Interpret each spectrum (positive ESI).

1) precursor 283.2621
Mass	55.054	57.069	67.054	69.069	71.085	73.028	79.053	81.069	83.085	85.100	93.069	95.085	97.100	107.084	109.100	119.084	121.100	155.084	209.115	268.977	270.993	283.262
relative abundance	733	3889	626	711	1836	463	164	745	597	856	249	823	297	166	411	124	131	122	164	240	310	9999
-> The ion is C18H35O2+. Confidence 1.00. Observed at 12.5 min.
Ranked candidates for C18H36O3 [M+H-H2O]+: 2-Hydroxyethyl palmitate, CCCCCCCCCCCCCCCC(=O)OCCO 28%; something else 72%
Fragment ions: 55.054 C4H7+; 57.069 C4H9+; 67.054 C5H7+; 69.069 C5H9+; 71.085 C5H11+; 73.028 C3H5O2+; 79.053 C6H7+; 81.069 C6H9+; 83.085 C6H11+; 85.100 C6H13+; 93.069 C7H9+; 95.085 C7H11+; 97.100 C7H13+; 107.084 C8H11+; 109.100 C8H13+; 283.262 C18H35O2+ (precursor)

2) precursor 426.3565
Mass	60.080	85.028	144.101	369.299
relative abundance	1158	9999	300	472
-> The ion is C25H48NO4+. Confidence 1.00. Observed at 12.5 min.
Fragment ions: 60.080 C3H10N+; 85.028 C4H5O2+

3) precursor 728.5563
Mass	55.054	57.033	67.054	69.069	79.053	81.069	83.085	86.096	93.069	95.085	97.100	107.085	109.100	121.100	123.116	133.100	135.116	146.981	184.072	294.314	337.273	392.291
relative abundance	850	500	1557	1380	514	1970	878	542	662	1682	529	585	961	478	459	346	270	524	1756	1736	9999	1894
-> The ion is C41H79NO7P+. Confidence 1.00. Observed at 12.5 min.
Fragment ions: 55.054 C4H7+; 57.033 C3H5O+; 67.054 C5H7+; 69.069 C5H9+; 79.053 C6H7+; 81.069 C6H9+; 83.085 C6H11+; 86.096 C5H12N+; 93.069 C7H9+; 95.085 C7H11+; 97.100 C7H13+; 107.085 C8H11+; 109.100 C8H13+; 121.100 C9H13+; 123.116 C9H15+; 184.072 C5H15NO4P+; 294.314 C20H40N+; 337.273 C21H37O3+; 392.291 C27H38NO+

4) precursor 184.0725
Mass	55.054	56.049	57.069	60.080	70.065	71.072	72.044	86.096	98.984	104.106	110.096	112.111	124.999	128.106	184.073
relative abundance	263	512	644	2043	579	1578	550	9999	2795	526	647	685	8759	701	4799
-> The ion is C5H15NO4P+. Possibly formed in the source. Confidence 1.00. Possibly an in-source product of scan 3. Observed at 12.5 min.
Fragment ions: 56.049 C3H6N+; 57.069 C4H9+; 60.080 C3H10N+; 70.065 C4H8N+; 72.044 C3H6NO+; 86.096 C5H12N+ loss of H3PO4; 98.984 H4O4P+ loss of C5H11N; 104.106 C5H14NO+ loss of HPO3; 124.999 C2H6O4P+ loss of C3H9N; 184.073 C5H15NO4P+ (precursor)

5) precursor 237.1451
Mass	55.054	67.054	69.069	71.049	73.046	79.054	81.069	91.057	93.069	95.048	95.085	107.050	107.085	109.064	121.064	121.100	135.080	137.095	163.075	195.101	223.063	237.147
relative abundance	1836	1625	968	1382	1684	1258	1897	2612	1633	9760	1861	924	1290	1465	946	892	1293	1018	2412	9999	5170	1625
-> The ion is C14H21O3+. Confidence 0.91. Observed at 12.5 min.
Fragment ions: 55.054 C4H7+; 67.054 C5H7+; 69.069 C5H9+; 71.049 C4H7O+; 79.054 C6H7+; 81.069 C6H9+; 93.069 C7H9+; 95.048 C6H7O+; 95.085 C7H11+; 107.085 C8H11+; 109.064 C7H9O+; 121.064 C8H9O+; 121.100 C9H13+; 135.080 C9H11O+; 137.095 C9H13O+; 163.075 C10H11O2+ loss of C4H10O; 195.101 C11H15O3+ loss of C3H6; 237.147 C14H21O3+ (precursor)

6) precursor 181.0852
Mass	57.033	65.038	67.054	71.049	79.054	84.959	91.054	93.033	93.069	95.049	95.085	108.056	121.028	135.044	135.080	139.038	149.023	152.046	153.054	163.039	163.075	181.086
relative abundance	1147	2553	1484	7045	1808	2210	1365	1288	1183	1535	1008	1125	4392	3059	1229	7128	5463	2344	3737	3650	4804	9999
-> The ion is C10H13O3+. Confidence 1.00. Observed at 12.5 min.
Fragment ions: 57.033 C3H5O+; 65.038 C5H5+; 67.054 C5H7+; 71.049 C4H7O+; 79.054 C6H7+; 91.054 C7H7+ loss of C3H6O3; 93.033 C6H5O+ loss of C4H8O2; 93.069 C7H9+ loss of C3H4O3; 95.049 C6H7O+ loss of C4H6O2; 95.085 C7H11+ loss of C3H2O3; 108.056 C7H8O+•; 121.028 C7H5O2+ loss of C3H8O; 135.044 C8H7O2+ loss of C2H6O; 135.080 C9H11O+ loss of CH2O2; 139.038 C7H7O3+ loss of C3H6; 152.046 C8H8O3+•; 153.054 C8H9O3+ loss of C2H4; 163.075 C10H11O2+ loss of H2O; 181.086 C10H13O3+ (precursor)

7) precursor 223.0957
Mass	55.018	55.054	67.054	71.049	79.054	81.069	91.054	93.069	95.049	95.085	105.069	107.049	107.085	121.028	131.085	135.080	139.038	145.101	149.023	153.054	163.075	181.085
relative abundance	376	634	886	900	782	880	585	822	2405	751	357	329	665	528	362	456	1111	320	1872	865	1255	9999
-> The ion is C12H15O4+. Confidence 1.00. Observed at 12.5 min.
Fragment ions: 55.054 C4H7+; 67.054 C5H7+; 71.049 C4H7O+; 79.054 C6H7+; 81.069 C6H9+; 91.054 C7H7+; 93.069 C7H9+; 95.049 C6H7O+; 95.085 C7H11+; 107.085 C8H11+; 121.028 C7H5O2+; 135.080 C9H11O+ loss of C3H4O3; 139.038 C7H7O3+ loss of C5H8O; 149.023 C8H5O3+ loss of C4H10O; 153.054 C8H9O3+ loss of C4H6O; 163.075 C10H11O2+ loss of C2H4O2; 181.085 C10H13O3+ loss of C2H2O

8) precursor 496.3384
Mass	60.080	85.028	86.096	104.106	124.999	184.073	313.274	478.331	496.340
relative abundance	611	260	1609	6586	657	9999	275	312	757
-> LPC 16:0, C24H50NO7P, [M+H]+; lysophosphatidylcholine by its class-specific fragments. Branching and the place of the chain on the backbone are not determined. Observed at 12.5 min.
Fragment ions: 60.080 C3H10N+; 86.096 C5H12N+; 104.106 C5H14NO+; 124.999 C2H6O4P+; 184.073 C5H15NO4P+; 496.340 C24H51NO7P+ (precursor)

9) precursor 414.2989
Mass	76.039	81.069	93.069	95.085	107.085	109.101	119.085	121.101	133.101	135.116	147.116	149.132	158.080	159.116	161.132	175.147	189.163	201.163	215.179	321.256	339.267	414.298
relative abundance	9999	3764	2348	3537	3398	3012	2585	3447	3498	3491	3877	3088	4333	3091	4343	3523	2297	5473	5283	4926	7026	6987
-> Level 2: Glycoursodeoxycholic acid | C26H43NO5 | [M+H-2H2O]+ | CC(CCC(=O)NCC(=O)O)C1CCC2C3C(O)CC4CC(O)CCC4(C)C3CCC12C. Observed at 12.6 min.
Fragment ions: 76.039 C2H6NO2+; 81.069 C6H9+; 93.069 C7H9+; 95.085 C7H11+; 107.085 C8H11+; 109.101 C8H13+; 119.085 C9H11+; 121.101 C9H13+; 133.101 C10H13+; 135.116 C10H15+; 147.116 C11H15+; 149.132 C11H17+; 158.080 C7H12NO3+; 159.116 C12H15+; 161.132 C12H17+; 175.147 C13H19+; 189.163 C14H21+; 201.163 C15H21+; 215.179 C16H23+; 321.256 C24H33+ loss of C2H7NO3; 339.267 C24H35O+ loss of C2H5NO2; 414.298 C26H40NO3+ (precursor)

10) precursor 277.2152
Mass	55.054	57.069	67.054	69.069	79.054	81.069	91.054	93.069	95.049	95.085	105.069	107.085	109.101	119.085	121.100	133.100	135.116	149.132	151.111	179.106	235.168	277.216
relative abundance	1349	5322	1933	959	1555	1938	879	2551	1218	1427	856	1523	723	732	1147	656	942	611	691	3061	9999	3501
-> The ion is C18H29O2+. Confidence 1.00. Observed at 12.6 min.
Fragment ions: 55.054 C4H7+; 57.069 C4H9+; 67.054 C5H7+; 69.069 C5H9+; 79.054 C6H7+; 81.069 C6H9+; 91.054 C7H7+; 93.069 C7H9+; 95.049 C6H7O+; 95.085 C7H11+; 105.069 C8H9+; 107.085 C8H11+; 109.101 C8H13+; 119.085 C9H11+; 121.100 C9H13+; 133.100 C10H13+; 135.116 C10H15+; 149.132 C11H17+; 151.111 C10H15O+; 179.106 C11H15O2+ loss of C7H14; 235.168 C15H23O2+ loss of C3H6; 277.216 C18H29O2+ (precursor)

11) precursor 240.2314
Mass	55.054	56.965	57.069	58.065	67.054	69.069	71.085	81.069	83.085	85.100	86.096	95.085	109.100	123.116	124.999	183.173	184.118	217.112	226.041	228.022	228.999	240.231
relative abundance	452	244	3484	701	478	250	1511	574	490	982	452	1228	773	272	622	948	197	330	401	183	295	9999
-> The ion is C15H30NO+. Confidence 1.00. Observed at 12.6 min.
Ranked candidates for C15H31NO2 [M+H-H2O]+: Lauric isopropanolamide, CCCCCCCCCCCC(=O)NCC(C)O 15%; N-(3-hydroxypropyl)dodecanamide, CCCCCCCCCCCC(=O)NCCCO 8%; something else 77%
Fragment ions: 55.054 C4H7+; 57.069 C4H9+; 58.065 C3H8N+; 67.054 C5H7+; 69.069 C5H9+; 71.085 C5H11+; 81.069 C6H9+; 83.085 C6H11+; 85.100 C6H13+; 86.096 C5H12N+; 95.085 C7H11+; 109.100 C8H13+; 123.116 C9H15+; 183.173 C12H23O+ loss of C3H7N; 240.231 C15H30NO+ (precursor)

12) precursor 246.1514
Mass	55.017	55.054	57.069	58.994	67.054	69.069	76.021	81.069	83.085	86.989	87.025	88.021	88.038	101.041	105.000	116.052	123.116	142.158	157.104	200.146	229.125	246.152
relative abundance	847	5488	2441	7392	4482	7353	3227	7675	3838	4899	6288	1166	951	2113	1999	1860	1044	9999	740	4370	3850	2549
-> The ion is C12H24NO2S+. Confidence 1.00. Observed at 12.6 min.
Fragment ions: 55.017 C3H3O+; 55.054 C4H7+; 57.069 C4H9+; 58.994 C2H3S+; 67.054 C5H7+; 69.069 C5H9+; 76.021 C2H6NS+; 81.069 C6H9+; 83.085 C6H11+; 86.989 C3H3OS+; 87.025 C4H7S+; 88.021 C3H6NS+; 88.038 C3H6NO2+; 101.041 C5H9S+; 105.000 C3H5O2S+; 116.052 C5H10NS+; 123.116 C9H15+; 142.158 C9H20N+; 157.104 C9H17S+ loss of C3H7NO2; 200.146 C11H22NS+ loss of CH2O2; 229.125 C12H21O2S+ loss of NH3; 246.152 C12H24NO2S+ (precursor)

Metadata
Organism or sample type: Homo sapiens
Instrument: Orbitrap Fusion Lumos
Preparation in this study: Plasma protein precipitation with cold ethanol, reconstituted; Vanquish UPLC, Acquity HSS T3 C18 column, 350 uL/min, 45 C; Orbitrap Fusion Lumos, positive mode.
Group: suite 3 material C
Material: plasma (NIST RM 8231 suite)
Method: C18 HSS T3, positive mode
Extract: cold ethanol protein precipitation
Study: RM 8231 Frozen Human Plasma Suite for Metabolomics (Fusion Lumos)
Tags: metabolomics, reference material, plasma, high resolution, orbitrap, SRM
